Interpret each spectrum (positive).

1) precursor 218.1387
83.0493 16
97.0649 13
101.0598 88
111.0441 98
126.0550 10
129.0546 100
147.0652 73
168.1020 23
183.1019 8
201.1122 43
Ion formula C10H20NO4+; adduct and structure open. (p = 1.00). RT 2.1 min.
Peak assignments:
  m/z 201.1122 C10H17O4+ (loss of NH3)
  m/z 183.1019 C10H15O3+ (loss of H2O + NH3)
  m/z 168.1020 C9H14NO2+ (loss of CH6O2)
  m/z 147.0652 C6H11O4+ (loss of C4H9N)
  m/z 129.0546 C6H9O3+ (loss of C4H11NO)
  m/z 111.0441 C6H7O2+
  m/z 101.0598 C5H9O2+
  m/z 97.0649 C6H9O+
  m/z 83.0493 C5H7O+

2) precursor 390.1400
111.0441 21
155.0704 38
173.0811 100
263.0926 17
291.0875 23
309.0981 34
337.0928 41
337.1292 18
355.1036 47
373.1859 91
C16H24NO10+; most likely C16H20O10 as [M+NH4]+. No structure assigned. (p = 0.91). RT 2.1 min.
Peak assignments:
  m/z 355.1036 C16H19O9+ (loss of H2O + NH3)
  m/z 337.0928 C16H17O8+ (loss of 2 H2O + NH3)
  m/z 291.0875 C15H15O6+ (loss of CH9NO4)
  m/z 173.0811 C8H13O4+
  m/z 155.0704 C8H11O3+
  m/z 111.0441 C6H7O2+

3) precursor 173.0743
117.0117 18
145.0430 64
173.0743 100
Ion formula C7H13N2OS+; adduct and structure open. (p = 1.00). RT 2.1 min.
Peak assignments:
  m/z 173.0743 C7H13N2OS+ precursor
  m/z 145.0430 C5H9N2OS+ (loss of C2H4)
  m/z 117.0117 C3H5N2OS+ (loss of C4H8)

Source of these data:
Source given for the study: environmental samples
Instrument: Q Exactive
Study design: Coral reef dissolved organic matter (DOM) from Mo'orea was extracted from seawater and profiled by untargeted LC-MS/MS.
Method: Q Exactive LC-MS/MS, PPL extract
Setting: coral reef, Mo'orea
Material: seawater DOM (PPL extract)
Data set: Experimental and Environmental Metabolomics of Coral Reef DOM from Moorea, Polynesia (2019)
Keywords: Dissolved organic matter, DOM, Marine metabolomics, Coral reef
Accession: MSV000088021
